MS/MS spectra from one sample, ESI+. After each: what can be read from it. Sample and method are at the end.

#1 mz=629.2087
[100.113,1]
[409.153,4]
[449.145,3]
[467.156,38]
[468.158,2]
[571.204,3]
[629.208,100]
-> Unknown. Collision energy 27.5.

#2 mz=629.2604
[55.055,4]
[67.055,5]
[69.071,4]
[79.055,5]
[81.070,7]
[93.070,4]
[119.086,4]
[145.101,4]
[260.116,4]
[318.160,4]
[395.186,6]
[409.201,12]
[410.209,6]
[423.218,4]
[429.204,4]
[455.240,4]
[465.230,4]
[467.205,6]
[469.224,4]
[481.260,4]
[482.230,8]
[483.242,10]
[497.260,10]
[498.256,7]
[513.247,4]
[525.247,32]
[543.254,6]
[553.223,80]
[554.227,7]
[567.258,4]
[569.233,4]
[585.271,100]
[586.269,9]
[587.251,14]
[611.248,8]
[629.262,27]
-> Formula only (level 4): C27H33FN10O7, [M+H]+. Collision energy 27.5.
Assigned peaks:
- 55.055 C4H7+
- 67.055 C5H7+
- 81.070 C6H9+
- 318.160 C20H20N3O+
- 455.240 C23H31N6O4+
- 498.256 C23H32N9O4+
- 567.258 C26H32FN10O4+
- 585.271 C26H34FN10O5+
- 587.251 C25H32FN10O6+
- 611.248 C27H32FN10O6+
- 629.262 precursor

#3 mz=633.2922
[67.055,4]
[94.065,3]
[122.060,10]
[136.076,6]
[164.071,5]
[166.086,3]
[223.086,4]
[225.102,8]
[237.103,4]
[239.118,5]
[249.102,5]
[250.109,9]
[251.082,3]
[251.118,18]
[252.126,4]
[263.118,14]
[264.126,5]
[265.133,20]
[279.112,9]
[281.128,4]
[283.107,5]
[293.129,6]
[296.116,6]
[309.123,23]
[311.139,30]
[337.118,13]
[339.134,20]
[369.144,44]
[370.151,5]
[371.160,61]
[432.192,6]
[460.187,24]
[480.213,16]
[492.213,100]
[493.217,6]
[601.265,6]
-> C34H41N4O8+; most likely C34H40N4O8 as [M+H]+. No structure assigned. Likely class: Tetrapyrroles and derivatives. Confidence 0.98. Collision energy 27.5.
Assigned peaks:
- 122.060 C7H8NO+
- 136.076 C8H10NO+
- 164.071 C9H10NO2+
- 223.086 C14H11N2O+
- 225.102 C14H13N2O+
- 239.118 C15H15N2O+
- 249.102 C16H13N2O+
- 251.118 C16H15N2O+
- 263.118 C17H15N2O+
- 265.133 C17H17N2O+
- 279.112 C17H15N2O2+
- 283.107 C16H15N2O3+
- 293.129 C18H17N2O2+
- 309.123 C18H17N2O3+
- 311.139 C18H19N2O3+
- 337.118 C19H17N2O4+
- 339.134 C19H19N2O4+
- 369.144 C20H21N2O5+
- 370.151 C17H24NO8+
- 371.160 C20H23N2O5+
- 432.192 C25H26N3O4+
- 460.187 C26H26N3O5+
- 480.213 C26H30N3O6+
- 492.213 C27H30N3O6+
- 601.265 C33H37N4O7+

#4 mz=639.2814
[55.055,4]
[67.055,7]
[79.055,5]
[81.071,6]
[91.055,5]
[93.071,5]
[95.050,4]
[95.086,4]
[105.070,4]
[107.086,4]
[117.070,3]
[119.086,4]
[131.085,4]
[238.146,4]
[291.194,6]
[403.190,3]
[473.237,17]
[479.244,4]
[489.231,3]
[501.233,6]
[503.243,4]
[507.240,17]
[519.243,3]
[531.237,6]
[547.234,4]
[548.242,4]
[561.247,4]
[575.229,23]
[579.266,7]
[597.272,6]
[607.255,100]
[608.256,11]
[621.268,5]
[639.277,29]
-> C36H39N4O7+; most likely C36H38N4O7 as [M+H]+. No structure assigned. Likely class: Tetrapyrroles and derivatives. Confidence 0.95. Collision energy 27.5.
Assigned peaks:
- 55.055 C4H7+
- 67.055 C5H7+
- 79.055 C6H7+
- 81.071 C6H9+
- 91.055 C7H7+
- 93.071 C7H9+
- 105.070 C8H9+
- 107.086 C8H11+
- 119.086 C9H11+
- 473.237 C33H31NO2+•
- 507.240 C31H31N4O3+
- 575.229 C34H31N4O5+
- 597.272 C34H37N4O6+
- 607.255 C35H35N4O6+
- 639.277 precursor

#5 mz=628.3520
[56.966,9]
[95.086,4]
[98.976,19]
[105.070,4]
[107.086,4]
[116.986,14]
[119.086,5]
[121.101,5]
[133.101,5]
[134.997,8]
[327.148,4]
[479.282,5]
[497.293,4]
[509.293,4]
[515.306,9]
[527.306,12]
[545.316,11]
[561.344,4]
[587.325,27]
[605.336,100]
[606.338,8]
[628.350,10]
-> Unassigned. Collision energy 27.5.

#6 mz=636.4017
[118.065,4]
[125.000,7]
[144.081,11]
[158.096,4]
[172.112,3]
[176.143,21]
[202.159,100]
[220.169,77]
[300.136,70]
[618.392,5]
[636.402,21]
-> Level 4: C35H58NO7P | [M+H]+. Collision energy 27.5.
Assigned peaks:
- 125.000 C2H6O4P+
- 144.081 C10H10N+
- 158.096 C11H12N+
- 176.143 C12H18N+
- 202.159 C14H20N+
- 220.169 C14H22NO+
- 300.136 C14H23NO4P+
- 618.392 C35H57NO6P+
- 636.402 precursor

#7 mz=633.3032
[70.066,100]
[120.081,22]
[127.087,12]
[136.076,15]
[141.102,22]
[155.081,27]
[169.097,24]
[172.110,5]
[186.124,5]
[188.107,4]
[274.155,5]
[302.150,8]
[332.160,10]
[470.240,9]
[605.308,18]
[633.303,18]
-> C33H41N6O7+; most likely C33H40N6O7 as [M+H]+. No structure assigned. Likely class: Carboxylic acids and derivatives. Confidence 0.99. Collision energy 27.5.
Candidates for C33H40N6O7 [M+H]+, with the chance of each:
- CC1NC(=O)C2CCCN2C(=O)C(Cc2ccccc2)NC(=O)CNC(=O)C2CCCN2C(=O)C(Cc2ccc(O)cc2)NC1=O (in silico) 19%
- CC1NC(=O)C2CCCN2C(=O)C(Cc2ccc(O)cc2)NC(=O)CNC(=O)C2CCCN2C(=O)C(Cc2ccccc2)NC1=O (in silico) 3%
- not listed 78%
Assigned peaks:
- 70.066 C4H8N+
- 120.081 C8H10N+
- 127.087 C6H11N2O+
- 136.076 C8H10NO+
- 141.102 C7H13N2O+
- 155.081 C7H11N2O2+
- 169.097 C8H13N2O2+
- 186.124 C8H16N3O2+
- 274.155 C15H20N3O2+
- 302.150 C16H20N3O3+
- 332.160 C17H22N3O4+
- 470.240 C24H32N5O5+
- 605.308 C32H41N6O6+
- 633.303 precursor

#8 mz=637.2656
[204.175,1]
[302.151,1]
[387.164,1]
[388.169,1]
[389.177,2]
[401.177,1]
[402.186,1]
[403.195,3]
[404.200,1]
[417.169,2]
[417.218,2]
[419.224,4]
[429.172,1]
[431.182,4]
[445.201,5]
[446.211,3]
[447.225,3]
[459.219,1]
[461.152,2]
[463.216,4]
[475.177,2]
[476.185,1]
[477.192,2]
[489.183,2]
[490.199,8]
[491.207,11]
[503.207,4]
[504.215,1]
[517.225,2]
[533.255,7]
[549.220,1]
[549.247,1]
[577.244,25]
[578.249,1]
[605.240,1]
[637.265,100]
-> C36H37N4O7+; most likely C36H36N4O7 as [M+H]+. No structure assigned. Likely class: Tetrapyrroles and derivatives. Confidence 0.93. Collision energy 27.5.
Candidates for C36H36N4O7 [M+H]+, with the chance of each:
- C=CC1=C(C)C2=NC1=CC1=NC(=CC3=NC4=C(C5=NC(=C2)C(C)C5CCC(=O)OC)C(O)(C(=O)OC)OC(=O)C4=C3C)C(CC)=C1C 10%
- not listed 90%
Assigned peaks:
- 204.175 C14H22N+
- 389.177 C26H21N4+
- 401.177 C27H21N4+
- 402.186 C29H24NO+
- 403.195 C29H25NO+•
- 417.218 C26H29N2O3+
- 419.224 C28H27N4+
- 431.182 C22H27N2O7+
- 445.201 C28H29O5+
- 463.216 C34H27N2+
- 489.183 C31H25N2O4+
- 517.225 C32H29N4O3+
- 577.244 C34H33N4O5+
- 605.240 C35H33N4O6+
- 637.265 precursor

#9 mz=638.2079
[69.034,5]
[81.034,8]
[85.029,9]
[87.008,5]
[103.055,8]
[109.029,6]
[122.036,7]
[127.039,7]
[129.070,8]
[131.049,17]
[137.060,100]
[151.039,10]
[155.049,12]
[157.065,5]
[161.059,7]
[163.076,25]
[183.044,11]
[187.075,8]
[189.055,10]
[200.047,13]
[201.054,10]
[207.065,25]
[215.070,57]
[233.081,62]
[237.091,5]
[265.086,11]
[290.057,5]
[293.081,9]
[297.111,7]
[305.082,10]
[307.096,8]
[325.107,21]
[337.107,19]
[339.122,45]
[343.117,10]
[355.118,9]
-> The ion is C29H36NO15+. Confidence 0.97. Collision energy 27.5.
Assigned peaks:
- 69.034 C4H5O+
- 81.034 C5H5O+
- 85.029 C4H5O2+
- 87.008 C3H3O3+
- 103.055 C8H7+
- 109.029 C6H5O2+
- 127.039 C6H7O3+
- 129.070 C10H9+
- 131.049 C9H7O+
- 137.060 C8H9O2+
- 151.039 C8H7O3+
- 155.049 C11H7O+
- 157.065 C11H9O+
- 161.059 C10H9O2+
- 163.076 C10H11O2+
- 183.044 C12H7O2+
- 187.075 C12H11O2+
- 189.055 C11H9O3+
- 200.047 C12H8O3+•
- 201.054 C12H9O3+
- 207.065 C11H11O4+
- 215.070 C13H11O3+
- 233.081 C13H13O4+
- 237.091 C16H13O2+
- 265.086 C17H13O3+
- 293.081 C18H13O4+
- 305.082 C19H13O4+
- 307.096 C19H15O4+
- 325.107 C19H17O5+
- 337.107 C20H17O5+
- 339.122 C20H19O5+
- 343.117 C19H19O6+
- 355.118 C20H19O6+

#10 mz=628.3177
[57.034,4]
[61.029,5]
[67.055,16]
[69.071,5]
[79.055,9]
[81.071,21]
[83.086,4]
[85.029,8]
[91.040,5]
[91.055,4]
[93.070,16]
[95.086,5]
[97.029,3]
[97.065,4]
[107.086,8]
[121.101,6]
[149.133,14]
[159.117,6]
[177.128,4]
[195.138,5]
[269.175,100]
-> C27H50NO15+; most likely C27H46O15 as [M+NH4]+. No structure assigned. Confidence 0.99. Collision energy 27.5.
Assigned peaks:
- 61.029 C2H5O2+
- 67.055 C5H7+
- 69.071 C5H9+
- 79.055 C6H7+
- 81.071 C6H9+
- 83.086 C6H11+
- 85.029 C4H5O2+
- 91.040 C3H7O3+
- 91.055 C7H7+
- 93.070 C7H9+
- 95.086 C7H11+
- 97.065 C6H9O+
- 107.086 C8H11+
- 121.101 C9H13+
- 149.133 C11H17+
- 159.117 C12H15+
- 195.138 C12H19O2+
- 269.175 C15H25O4+

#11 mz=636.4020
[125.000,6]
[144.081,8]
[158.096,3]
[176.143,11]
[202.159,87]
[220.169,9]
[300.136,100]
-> Ion C35H59NO7P+; neutral C35H58NO7P, RDBE 8; structure open. Collision energy 27.5.
Assigned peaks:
- 125.000 C2H6O4P+
- 144.081 C10H10N+
- 176.143 C12H18N+
- 202.159 C14H20N+
- 220.169 C14H22NO+
- 300.136 C14H23NO4P+

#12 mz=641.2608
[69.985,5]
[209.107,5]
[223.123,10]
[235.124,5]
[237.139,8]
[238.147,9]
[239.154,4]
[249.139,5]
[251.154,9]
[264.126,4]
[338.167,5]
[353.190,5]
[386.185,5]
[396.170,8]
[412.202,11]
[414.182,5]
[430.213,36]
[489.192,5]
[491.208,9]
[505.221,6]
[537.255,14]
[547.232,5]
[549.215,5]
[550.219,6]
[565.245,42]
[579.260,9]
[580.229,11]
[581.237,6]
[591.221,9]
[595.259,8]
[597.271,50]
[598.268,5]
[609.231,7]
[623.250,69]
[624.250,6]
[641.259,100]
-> C35H37N4O8+; most likely C35H36N4O8 as [M+H]+. No structure assigned. Likely class: Tetrapyrroles and derivatives. Confidence 0.97. Collision energy 27.5.
Assigned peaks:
- 209.107 C14H13N2+
- 223.123 C15H15N2+
- 235.124 C16H15N2+
- 237.139 C16H17N2+
- 238.147 C16H18N2+•
- 239.154 C16H19N2+
- 249.139 C17H17N2+
- 251.154 C17H19N2+
- 396.170 C25H22N3O2+
- 412.202 C26H26N3O2+
- 414.182 C25H24N3O3+
- 430.213 C26H28N3O3+
- 550.219 C29H32N3O8+
- 565.245 C33H33N4O5+
- 579.260 C34H35N4O5+
- 597.271 C34H37N4O6+
- 623.250 C35H35N4O7+
- 641.259 precursor

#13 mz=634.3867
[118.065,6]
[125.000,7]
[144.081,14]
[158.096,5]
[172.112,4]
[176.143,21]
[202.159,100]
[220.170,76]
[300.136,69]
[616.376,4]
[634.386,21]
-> C35H57NO7P+ fits the precursor and fragments; [M+H]+ of C35H56NO7P. Structure not assigned. Collision energy 27.5.
Assigned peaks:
- 118.065 C8H8N+
- 125.000 C2H6O4P+
- 144.081 C10H10N+
- 158.096 C11H12N+
- 176.143 C12H18N+
- 202.159 C14H20N+
- 220.170 C14H22NO+
- 300.136 C14H23NO4P+
- 616.376 C35H55NO6P+
- 634.386 precursor

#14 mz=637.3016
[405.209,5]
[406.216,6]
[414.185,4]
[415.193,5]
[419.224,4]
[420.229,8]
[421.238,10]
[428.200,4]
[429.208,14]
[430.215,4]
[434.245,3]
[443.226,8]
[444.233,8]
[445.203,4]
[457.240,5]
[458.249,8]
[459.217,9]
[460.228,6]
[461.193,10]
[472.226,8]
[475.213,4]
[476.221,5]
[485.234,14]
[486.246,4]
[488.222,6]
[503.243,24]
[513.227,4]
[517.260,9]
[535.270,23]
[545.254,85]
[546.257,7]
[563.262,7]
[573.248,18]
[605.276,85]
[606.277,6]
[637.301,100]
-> C37H41N4O6+; most likely C37H40N4O6 as [M+H]+. No structure assigned. Likely class: Tetrapyrroles and derivatives. Confidence 0.97. Collision energy 27.5.
Candidates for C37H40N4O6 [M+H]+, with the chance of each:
- C=Cc1c(C)c2cc3[nH]c(cc4nc(c(CC(=O)OC)c5nc(cc1[nH]2)C(C)=C5C(=O)OC)C(CCC(=O)OC)C4C)c(C)c3C=C 23%
- not listed 77%
Assigned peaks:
- 405.209 C27H25N4+
- 406.216 C29H28NO+
- 415.193 C28H23N4+
- 420.229 C25H30N3O3+
- 429.208 C29H25N4+
- 444.233 C32H30NO+
- 457.240 C31H29N4+
- 458.249 C33H32NO+
- 460.228 C32H30NO2+
- 535.270 C33H35N4O3+
- 545.254 C34H33N4O3+
- 605.276 C36H37N4O5+
- 637.301 precursor

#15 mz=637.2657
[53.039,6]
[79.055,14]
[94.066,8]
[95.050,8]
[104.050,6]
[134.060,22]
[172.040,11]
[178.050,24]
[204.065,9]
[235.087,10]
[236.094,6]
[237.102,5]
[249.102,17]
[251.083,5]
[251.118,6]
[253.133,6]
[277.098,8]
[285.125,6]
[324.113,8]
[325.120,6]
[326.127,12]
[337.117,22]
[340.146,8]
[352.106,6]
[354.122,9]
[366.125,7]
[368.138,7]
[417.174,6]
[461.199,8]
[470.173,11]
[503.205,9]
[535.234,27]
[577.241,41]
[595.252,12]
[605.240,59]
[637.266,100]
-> C36H37N4O7+; most likely C36H36N4O7 as [M+H]+. No structure assigned. Likely class: Tetrapyrroles and derivatives. Confidence 0.94. Collision energy 27.5.
Assigned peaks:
- 53.039 C4H5+
- 79.055 C6H7+
- 94.066 C6H8N+
- 95.050 C6H7O+
- 104.050 C7H6N+
- 134.060 C8H8NO+
- 172.040 C10H6NO2+
- 178.050 C9H8NO3+
- 204.065 C11H10NO3+
- 235.087 C15H11N2O+
- 249.102 C16H13N2O+
- 251.118 C16H15N2O+
- 277.098 C17H13N2O2+
- 324.113 C21H14N3O+
- 325.120 C18H17N2O4+
- 326.127 C18H18N2O4+•
- 340.146 C22H18N3O+
- 352.106 C19H16N2O5+•
- 354.122 C19H18N2O5+•
- 366.125 C23H16N3O2+
- 368.138 C20H20N2O5+•
- 417.174 C29H23NO2+•
- 461.199 C29H25N4O2+
- 503.205 C28H29N3O6+•
- 535.234 C32H31N4O4+
- 605.240 C35H33N4O6+
- 637.266 precursor

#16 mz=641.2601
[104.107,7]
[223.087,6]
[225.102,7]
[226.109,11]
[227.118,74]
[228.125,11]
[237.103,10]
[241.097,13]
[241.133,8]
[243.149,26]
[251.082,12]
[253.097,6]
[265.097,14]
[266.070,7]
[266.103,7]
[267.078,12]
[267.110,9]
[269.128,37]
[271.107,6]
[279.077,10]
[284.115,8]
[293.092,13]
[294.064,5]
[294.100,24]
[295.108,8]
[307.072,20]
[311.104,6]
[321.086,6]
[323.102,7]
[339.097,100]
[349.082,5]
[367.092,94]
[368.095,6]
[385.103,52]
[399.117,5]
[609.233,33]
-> C35H37N4O8+; most likely C35H36N4O8 as [M+H]+. No structure assigned. Confidence 0.94. Collision energy 27.5.
Assigned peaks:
- 104.107 C5H14NO+
- 223.087 C14H11N2O+
- 225.102 C14H13N2O+
- 227.118 C14H15N2O+
- 237.103 C15H13N2O+
- 241.097 C14H13N2O2+
- 243.149 C15H19N2O+
- 251.082 C15H11N2O2+
- 253.097 C15H13N2O2+
- 265.097 C16H13N2O2+
- 267.078 C15H11N2O3+
- 267.110 C11H15N4O4+
- 269.128 C16H17N2O2+
- 271.107 C15H15N2O3+
- 279.077 C16H11N2O3+
- 293.092 C17H13N2O3+
- 294.100 C17H14N2O3+•
- 295.108 C17H15N2O3+
- 307.072 C17H11N2O4+
- 311.104 C17H15N2O4+
- 321.086 C18H13N2O4+
- 323.102 C18H15N2O4+
- 339.097 C18H15N2O5+
- 349.082 C19H13N2O5+
- 367.092 C19H15N2O6+
- 385.103 C19H17N2O7+

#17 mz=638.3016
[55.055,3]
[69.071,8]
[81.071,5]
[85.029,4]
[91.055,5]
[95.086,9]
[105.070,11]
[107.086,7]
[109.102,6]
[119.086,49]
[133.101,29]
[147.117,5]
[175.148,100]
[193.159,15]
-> C28H48NO15+; most likely C28H44O15 as [M+NH4]+. No structure assigned. Confidence 0.98. Collision energy 27.5.
Assigned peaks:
- 69.071 C5H9+
- 81.071 C6H9+
- 91.055 C7H7+
- 95.086 C7H11+
- 105.070 C8H9+
- 107.086 C8H11+
- 109.102 C8H13+
- 119.086 C9H11+
- 133.101 C10H13+
- 147.117 C11H15+
- 175.148 C13H19+
- 193.159 C13H21O+

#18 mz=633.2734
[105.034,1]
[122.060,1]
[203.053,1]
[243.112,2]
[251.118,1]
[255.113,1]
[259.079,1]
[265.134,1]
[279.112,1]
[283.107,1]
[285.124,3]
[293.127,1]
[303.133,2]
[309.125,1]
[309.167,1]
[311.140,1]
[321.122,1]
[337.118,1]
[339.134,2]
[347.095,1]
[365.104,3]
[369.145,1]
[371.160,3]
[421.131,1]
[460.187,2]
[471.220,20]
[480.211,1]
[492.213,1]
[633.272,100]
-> Unassigned. Collision energy 27.5.

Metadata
Source given for the study: Leonurus japonicus
MS platform: Q Exactive
Dataset: Reference metabolome of Leonurus japonicus, several tissues, redundant spectra removed
